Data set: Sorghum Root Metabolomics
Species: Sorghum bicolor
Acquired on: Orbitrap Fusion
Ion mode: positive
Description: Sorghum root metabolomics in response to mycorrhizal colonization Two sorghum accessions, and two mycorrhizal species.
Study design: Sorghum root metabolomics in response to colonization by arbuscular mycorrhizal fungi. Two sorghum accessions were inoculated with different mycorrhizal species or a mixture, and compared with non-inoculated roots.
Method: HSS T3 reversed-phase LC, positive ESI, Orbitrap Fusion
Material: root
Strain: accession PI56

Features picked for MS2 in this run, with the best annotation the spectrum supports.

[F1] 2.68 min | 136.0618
strong (>30%): 91.0538 119.0347 [C5H3N4+ (loss of NH3)] 136.0613 [C5H6N5+ precursor]
medium (5-30%): 94.0395 [C4H4N3+ (loss of CH2N2)] 107.0486
weak (<5%): 92.0239 [C4H2N3+ (loss of CH4N2)] 109.0504 [C4H5N4+ (loss of HCN)] 112.0499
-> Ion formula C5H6N5+; adduct and structure open.

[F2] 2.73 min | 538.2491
strong (>30%): 86.0960 [C5H12N+] 132.1015 [C6H14NO2+]
medium (5-30%): 167.0700 [C9H11O3+] 177.0544 [C10H9O3+] 209.0805 [C11H13O4+] 227.0914 [C11H15O5+]
weak (<5%): 149.0595 193.0853
-> Tentative composition C23H40NO13+.

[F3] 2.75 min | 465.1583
strong (>30%): 317.0839 [C11H18NaO9+] 335.0944 [C11H20NaO10+] 465.1576 [C17H30NaO13+ precursor]
medium (5-30%): 171.0620 [C6H12NaO4+] 333.1151 [C12H22NaO9+]
weak (<5%): 223.1597 275.0724 [C9H16NaO8+] 335.0483 419.1490
-> Likely formula C17H30O13 ([M+Na]+, ion C17H30NaO13+).

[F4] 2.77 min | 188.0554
strong (>30%): 114.0545 [C5H8NO2+ (loss of C2H2O3)] 142.0494 [C6H8NO3+ (loss of CH2O2)]
medium (5-30%): 118.0647
weak (<5%): 87.0072 [C3H3O3+] 100.0387 102.0544 124.0391 143.0723 146.0596
-> Likely formula C7H9NO5 ([M+H]+, ion C7H10NO5+).

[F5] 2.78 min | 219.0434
strong (>30%): 98.0232 [C4H4NO2+] 100.0210 [C4H6NS+] 115.0497 [C4H7N2O2+]
medium (5-30%): 86.9897 [C3H3OS+] 97.0393 [C4H5N2O+] 102.0004 [C3H4NOS+] 128.0162 [C5H6NOS+ (loss of C2H5NO3)] 129.0113 [C4H5N2OS+ (loss of C3H6O3)] 129.9952 [C4H4NO2S+ (loss of C3H7NO2)] 132.9945 [C4H5O3S+ (loss of C3H6N2O)]
weak (<5%): 80.0124 [C4H2NO+] 105.0006 [C3H5O2S+]
-> Ion formula C7H11N2O4S+; adduct and structure open.

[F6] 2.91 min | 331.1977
strong (>30%): 86.0960 [C5H12N+] 130.0494 [C5H8NO3+] 147.0759 [C5H11N2O3+]
medium (5-30%): 84.0441 [C4H6NO+] 101.0706 [C4H9N2O+] 157.1329 [C8H17N2O+] 196.0424 209.0680 210.0213
weak (<5%): 114.0925 115.0861 164.0706 203.0827 224.0468
-> Likely formula C14H26N4O5 ([M+H]+, ion C14H27N4O5+).
Chance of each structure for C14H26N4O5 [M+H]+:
Ala-Leu-Gln, CC(C)CC(NC(=O)C(C)N)C(=O)NC(CCC(N)=O)C(=O)O 0.25
Ala-Ile-Gln, CCC(C)C(NC(=O)C(C)N)C(=O)NC(CCC(N)=O)C(=O)O 0.11
other 0.64

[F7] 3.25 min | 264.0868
strong (>30%): 190.0859 [C11H12NO2+ (loss of C2H2O3)] 218.0809 [C12H12NO3+ (loss of CH2O2)]
medium (5-30%): 114.8449 162.0913 [C10H12NO+] 174.0912 [C11H12NO+ (loss of C2H2O4)] 176.1159 200.0706 [C12H10NO2+ (loss of CH2O2 + H2O)] 264.0846 [C13H14NO5+ precursor]
-> Likely formula C13H13NO5 ([M+H]+, ion C13H14NO5+).

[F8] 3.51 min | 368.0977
strong (>30%): 178.0494 [C9H8NO3+] 206.0444 [C10H8NO4+]
weak (<5%): 87.9648 111.0467 131.0450 306.2192
-> Tentative composition C16H18NO9+.
